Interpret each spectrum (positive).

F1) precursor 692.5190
86.0957 117 <C5H12N+> | 124.9990 50 <C2H6O4P+> | 146.9808 176 | 184.0724 999 <C5H15NO4P+>
569.4554 44
Lipid PC 29:0 (C37H74NO8P, [M+H]+); chains and positions are not fixed. Confidence 0.96. Retention time: 979 s.

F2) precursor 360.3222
55.0177 455 <C3H3O+> | 57.0330 498 <C3H5O+> | 57.0695 536 <C4H9+> | 67.0537 558 <C5H7+>
79.0535 571 <C6H7+> | 81.0694 839 <C6H9+> | 93.0690 794 <C7H9+> | 95.0846 540 <C7H11+>
105.0692 999 <C8H9+> | 107.0846 486 <C8H11+> | 119.0845 576 <C9H11+> | 129.0536 497
131.0842 456 | 269.2251 542
Ion formula C22H43NNaO+; adduct and structure open. This ion alone may not settle the call. Confidence 0.97. Retention time: 890 s.

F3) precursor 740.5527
57.0693 140 <C4H9+> | 67.0537 111 <C5H7+> | 69.0328 139 <C4H5O+> | 69.0693 109 <C5H9+>
71.0850 86 <C5H11+> | 81.0691 155 <C6H9+> | 83.0847 133 <C6H11+> | 86.0956 551 <C5H12N+>
95.0847 160 <C7H11+> | 97.0639 95 <C6H9O+> | 146.9807 999 <C2H5NaO4P+> | 279.2672 329
535.5045 86 <C35H67O3+> | 681.4793 280 <C37H71NaO7P+>
C40H80NNaO7P+; most likely C40H80NO7P as [M+Na]+. No structure assigned. Confidence 0.93. Retention time: 912 s.

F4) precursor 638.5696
55.0539 97 <C4H7+> | 57.0696 109 <C4H9+> | 67.0536 94 <C5H7+> | 69.0694 215 <C5H9+>
81.0690 150 <C6H9+> | 83.0847 187 <C6H11+> | 93.0689 115 <C7H9+> | 95.0845 162 <C7H11+>
97.1007 148 <C7H13+> | 109.1003 144 <C8H13+> | 121.1004 106 <C9H13+> | 135.1157 98 <C10H15+>
339.2881 999 | 603.5314 151 <C39H71O4+>
Level 3: DG 18:1_18:1 | C39H72O5 | [M+NH4]+. Chain lengths come from the fragments; sn-positions and double-bond positions are open. Retention time: 983 s.

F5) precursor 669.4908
57.0695 48 <C4H9+> | 71.0725 43 | 86.0955 521 <C5H12N+> | 146.9806 470 <C2H5NaO4P+>
149.0445 42 | 486.4264 999 <C32H56NO2+> | 610.4190 387 | 669.4956 107 <C35H71N2NaO6P+ precursor>
C35H71N2NaO6P+; most likely C35H71N2O6P as [M+Na]+. No structure assigned. Confidence 0.96. Retention time: 892 s.

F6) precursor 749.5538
60.0803 71 <C3H10N+> | 71.0723 63 | 86.0956 542 <C5H12N+> | 124.9991 80
146.9680 67 | 146.9807 399 <C2H5NaO4P+> | 184.0723 999 | 185.0755 365
186.0765 256 | 566.4890 581 <C38H64NO2+> | 690.4764 178 <C38H70NNaO6P+> | 749.5555 65 <C41H79N2NaO6P+ precursor>
Ion formula C41H79N2NaO6P+; adduct and structure open. Confidence 0.98. Retention time: 974 s.

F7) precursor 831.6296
67.0537 73 <C5H7+> | 69.0694 54 <C5H9+> | 71.0721 146 | 79.0537 54 <C6H7+>
86.0955 999 <C5H12N+> | 95.0848 67 <C7H11+> | 104.1062 51 <C5H14NO+> | 124.9993 98
146.9805 659 <C2H5NaO4P+> | 184.0719 761 | 185.0749 108 | 626.6820 52
648.5651 821 | 772.5577 267 <C44H80NNaO6P+>
C47H89N2NaO6P+; most likely C47H89N2O6P as [M+Na]+. No structure assigned. Confidence 0.97. Retention time: 925 s.

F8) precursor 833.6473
56.0491 60 <C3H6N+> | 60.0804 42 <C3H10N+> | 67.0537 59 <C5H7+> | 71.0724 149
86.0958 999 <C5H12N+> | 95.0848 44 <C7H11+> | 104.1063 85 <C5H14NO+> | 124.9990 98
146.9809 604 <C2H5NaO4P+> | 184.0724 948 | 185.0757 113 | 610.5920 52
650.5815 779 | 774.5724 209 <C44H82NNaO6P+>
Ion formula C47H91N2NaO6P+; adduct and structure open. Confidence 0.95. Retention time: 1045 s.

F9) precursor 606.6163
55.0537 105 <C4H7+> | 57.0693 168 <C4H9+> | 67.0536 102 <C5H7+> | 69.0692 184 <C5H9+>
71.0848 103 <C5H11+> | 81.0690 160 <C6H9+> | 83.0847 149 <C6H11+> | 95.0846 212 <C7H11+>
97.1003 124 <C7H13+> | 109.1001 127 <C8H13+> | 266.2828 999 <C18H36N+> | 284.2932 119 <C18H38NO+>
340.3558 284 <C22H46NO+> | 588.6057 117
Ion formula C40H80NO2+; adduct and structure open. Confidence 0.94. Retention time: 987 s.

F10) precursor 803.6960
86.0956 153 <C5H12N+> | 124.9988 64 <C2H6O4P+> | 146.9808 60 | 184.0724 999 <C5H15NO4P+>
185.0756 134
C46H96N2O6P+; most likely C46H95N2O6P as [M+H]+. No structure assigned. Confidence 0.97. Retention time: 938 s.

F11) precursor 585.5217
57.0330 378 <C3H5O+> | 57.0694 999 <C4H9+> | 71.0849 824 <C5H11+> | 81.0691 42 <C6H9+>
85.1004 531 <C6H13+> | 99.1160 65 <C7H15+> | 585.5216 50 <C39H69O3+ precursor>
Tentative composition C39H69O3+. This ion alone may not settle the call. Confidence 0.71. Retention time: 866 s.

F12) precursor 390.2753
55.0538 75 <C4H7+> | 56.0490 73 <C3H6N+> | 58.0646 66 <C3H8N+> | 67.0536 89 <C5H7+>
69.0692 72 <C5H9+> | 81.0691 122 <C6H9+> | 83.0848 69 <C6H11+> | 84.0800 165 <C5H10N+>
95.0848 115 <C7H11+> | 292.2983 999 <C20H38N+> | 390.2747 629 <C20H41NO4P+ precursor>
Ion formula C20H41NO4P+; adduct and structure open. Confidence 0.97. Retention time: 866 s.
Possible structures for C20H40NO4P [M+H]+ (probability): CCCCCC=CCC=CCCCCCCCCNCCOP(=O)(O)O (in silico) (0.16) | not listed (0.84)

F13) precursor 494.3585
57.0691 45 <C4H9+> | 84.0801 53 <C5H10N+> | 301.1512 40 | 322.3455 999 <C22H44N+>
340.3560 381 <C22H46NO+> | 420.3180 70 | 476.3467 122 <C25H51NO5P+> | 494.3571 174 <C25H53NO6P+ precursor>
Lipid LPE O-20:1 (C25H52NO6P, [M+H]+); chains and positions are not fixed. Confidence 0.90. Retention time: 869 s.

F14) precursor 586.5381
57.0693 291 <C4H9+> | 67.0536 139 <C5H7+> | 69.0691 97 <C5H9+> | 71.0848 240 <C5H11+>
81.0691 178 <C6H9+> | 83.0845 116 <C6H11+> | 85.1003 120 <C6H13+> | 86.0955 153
95.0845 208 <C7H11+> | 104.1060 712 | 236.2360 562 <C16H30N+> | 313.2722 999 <C19H37O3+>
527.3458 409 | 551.5015 219
Ion formula C35H72NO5+; adduct and structure open. Confidence 1.00. Retention time: 885 s.

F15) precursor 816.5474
67.0537 46 <C5H7+> | 69.0693 54 <C5H9+> | 71.0724 80 | 79.0536 51 <C6H7+>
81.0691 80 <C6H9+> | 86.0957 587 <C5H12N+> | 95.0847 52 <C7H11+> | 104.1061 88 <C5H14NO+>
124.9988 136 | 146.9808 410 <C2H5NaO4P+> | 163.0135 46 | 184.0723 999
185.0755 101 | 633.4838 156 <C42H65O4+>
Ion formula C45H80NNaO8P+; adduct and structure open. Class: Glycerophospholipids. This ion alone may not settle the call. Confidence 0.92. Retention time: 1027 s.

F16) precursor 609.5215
55.0538 548 <C4H7+> | 67.0536 956 <C5H7+> | 69.0328 572 <C4H5O+> | 69.0692 478 <C5H9+>
79.0534 602 <C6H7+> | 81.0327 409 <C5H5O+> | 81.0691 999 <C6H9+> | 83.0848 412 <C6H11+>
91.0536 529 <C7H7+> | 93.0690 557 <C7H9+> | 95.0847 956 <C7H11+> | 97.0640 341 <C6H9O+>
119.0844 380 <C9H11+> | 121.1003 477 <C9H13+>
Tentative composition C41H69O3+. This ion alone may not settle the call. Confidence 0.82. Retention time: 866 s.

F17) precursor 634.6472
55.0537 83 <C4H7+> | 67.0535 96 <C5H7+> | 69.0692 117 <C5H9+> | 81.0691 121 <C6H9+>
83.0847 91 <C6H11+> | 95.0846 103 <C7H11+> | 97.1003 80 <C7H13+> | 104.1061 85 <C5H14NO+>
184.0721 142 | 266.2830 999 <C18H36N+> | 284.2936 125 <C18H38NO+> | 337.2728 129
368.3871 254 <C24H50NO+> | 616.6385 129
Ion formula C42H84NO2+; adduct and structure open. Confidence 0.98. Retention time: 958 s.

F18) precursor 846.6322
57.0694 50 <C4H9+> | 71.0849 40 <C5H11+> | 86.0957 250 <C5H12N+> | 124.9990 97
146.9809 190 <C2H5NaO4P+> | 184.0725 999 | 663.5396 64 <C39H77NaO4P+>
Ion formula C48H90NNaO7P+; adduct and structure open. Class: Glycerophospholipids. This ion alone may not settle the call. Confidence 0.93. Retention time: 988 s.

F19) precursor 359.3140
57.0693 774 <C4H9+> | 67.0536 631 <C5H7+> | 71.0849 556 <C5H11+> | 81.0691 851 <C6H9+>
93.0690 442 <C7H9+> | 95.0846 999 <C7H11+> | 109.1002 596 <C8H13+> | 119.0846 569 <C9H11+>
121.1002 480 <C9H13+> | 133.1002 637 <C10H13+> | 147.1158 572 <C11H15+> | 161.1312 442 <C12H17+>
327.2156 468 | 344.9748 521
C21H43O4+; most likely C21H42O4 as [M+H]+. No structure assigned. Confidence 0.98. Retention time: 902 s.

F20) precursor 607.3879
57.0693 207 <C4H9+> | 327.0764 360 <C18H16O4P+> | 383.1389 565 <C22H24O4P+> | 439.2010 744 <C26H32O4P+>
495.2633 999 <C30H40O4P+> | 551.3260 283 <C34H48O4P+>
C38H56O4P+; most likely C38H55O4P as [M+H]+. No structure assigned. Confidence 0.97. Retention time: 930 s.
Possible structures for C38H55O4P [M+H]+ (probability): CC(C)(C)c1ccc(OP(=O)(Oc2ccc(C(C)(C)C)cc2C(C)(C)C)Oc2ccc(C(C)(C)C)cc2C(C)(C)C)cc1 (in silico) (0.15) | (2-tert-butylphenyl) bis(2,4-ditert-butylphenyl) phosphate, CC(C)(C)c1ccc(OP(=O)(Oc2ccccc2C(C)(C)C)Oc2ccc(C(C)(C)C)cc2C(C)(C)C)c(C(C)(C)C)c1 (0.14) | not listed (0.71)

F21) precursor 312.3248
57.0693 139 <C4H9+> | 60.0438 39 <C2H6NO+> | 69.0691 34 <C5H9+> | 71.0848 52 <C5H11+>
74.0593 31 <C3H8NO+> | 83.0848 26 <C6H11+> | 85.1003 22 <C6H13+> | 88.0748 134 <C4H10NO+>
95.0845 18 <C7H11+> | 102.0903 72 <C5H12NO+> | 116.1062 20 <C6H14NO+> | 283.0290 41
299.0604 97 | 312.3246 999 <C20H42NO+ precursor>
C20H42NO+; most likely C20H41NO as [M+H]+. No structure assigned. Confidence 0.96. Retention time: 885 s.

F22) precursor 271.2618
55.0538 334 <C4H7+> | 57.0694 999 <C4H9+> | 59.0486 113 <C3H7O+> | 69.0692 305 <C5H9+>
71.0848 361 <C5H11+> | 73.0640 93 <C4H9O+> | 81.0692 156 <C6H9+> | 83.0847 186 <C6H11+>
95.0849 135 <C7H11+> | 97.1005 103 <C7H13+> | 103.0745 287 <C5H11O2+> | 109.0999 133
117.0899 145 | 271.2616 287 <C17H35O2+ precursor>
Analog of Myristic acid (CCCCCCCCCCCCCC(=O)O); mass difference +42.0470, +C3H6. Formula C17H34O2, [M+H]+. Probably C3H6 more (longer chain); the site is not known. Treat the relationship as a lead only. Retention time: 925 s.

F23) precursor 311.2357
69.0691 108 <C5H9+> | 81.0690 125 <C6H9+> | 95.0846 96 <C7H11+> | 129.0687 97 <C10H9+>
131.0843 118 <C10H11+> | 157.0998 97 <C12H13+> | 159.0792 171 <C11H11O+> | 169.0997 92 <C13H13+>
171.1155 121 <C13H15+> | 181.0998 98 <C14H13+> | 185.1311 97 <C14H17+> | 199.1104 102 <C14H15O+>
293.2246 301 <C22H29+> | 311.2354 999 <C22H31O+ precursor>
Ion formula C22H31O+; adduct and structure open. Confidence 0.99. Retention time: 880 s.

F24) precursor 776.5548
67.0536 65 <C5H7+> | 79.0536 52 <C6H7+> | 81.0690 59 <C6H9+> | 86.0957 129 <C5H12N+>
91.0534 46 <C7H7+> | 93.0689 51 <C7H9+> | 95.0847 57 <C7H11+> | 124.9991 86 <C2H6O4P+>
184.0725 999 <C5H15NO4P+> | 185.0759 131 | 361.2739 82
Tentative composition C45H79NO7P+. Retention time: 902 s.

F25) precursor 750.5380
55.0540 94 <C4H7+> | 67.0536 177 <C5H7+> | 69.0692 110 <C5H9+> | 71.0848 92 <C5H11+>
79.0539 94 <C6H7+> | 81.0691 224 <C6H9+> | 86.0958 190 <C5H12N+> | 93.0693 119 <C7H9+>
95.0849 166 <C7H11+> | 97.0642 94 <C6H9O+> | 120.9652 644 | 164.0072 574 <C2H8NNaO4P+>
184.0723 999 | 307.2976 119 <C21H39O+>
Ion formula C41H78NNaO7P+; adduct and structure open. Confidence 0.94. Retention time: 1001 s.

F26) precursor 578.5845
55.0536 361 <C4H7+> | 57.0692 999 <C4H9+> | 67.0535 446 <C5H7+> | 69.0691 663 <C5H9+>
71.0847 709 <C5H11+> | 81.0689 712 <C6H9+> | 83.0845 663 <C6H11+> | 85.1002 446 <C6H13+>
95.0844 931 <C7H11+> | 96.0878 216 | 97.1001 439 <C7H13+> | 109.1000 479 <C8H13+>
121.0999 260 <C9H13+> | 135.1156 229 <C10H15+>
Tentative composition C38H76NO2+. Confidence 0.53. Retention time: 928 s.

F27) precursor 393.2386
57.0694 470 <C4H9+> | 67.0537 65 <C5H7+> | 69.0693 77 <C5H9+> | 71.0848 257 <C5H11+>
80.1056 65 | 81.0690 177 <C6H9+> | 83.0848 130 <C6H11+> | 85.1005 152 <C6H13+>
95.0848 203 <C7H11+> | 98.9834 478 <H4O4P+> | 109.1004 92 <C8H13+> | 123.1161 78 <C9H15+>
155.0094 999 <C3H8O5P+> | 157.8976 73
Ion formula C19H38O6P+; adduct and structure open. Confidence 1.00. Retention time: 914 s.
Possible structures for C19H37O6P [M+H]+ (probability): CPA(16:0/0:0), CCCCCCCCCCCCCCCC(=O)OCC1COP(=O)(O)O1 (0.30) | not listed (0.70)

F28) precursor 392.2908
55.0538 42 <C4H7+> | 57.0695 46 <C4H9+> | 58.0647 53 <C3H8N+> | 69.0693 41 <C5H9+>
84.0801 134 <C5H10N+> | 149.0224 42 | 294.3140 999 <C20H40N+> | 392.2906 413 <C20H43NO4P+ precursor>
Ion formula C20H43NO4P+; adduct and structure open. Confidence 0.95. Retention time: 985 s.

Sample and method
Organism or sample type: Homo sapiens
Mass spectrometer: Orbitrap Fusion Lumos
Extract: cold ethanol protein precipitation
Group: suite 1 material A
Material: plasma (NIST RM 8231 suite)
Method: C18 HSS T3, positive mode
Study: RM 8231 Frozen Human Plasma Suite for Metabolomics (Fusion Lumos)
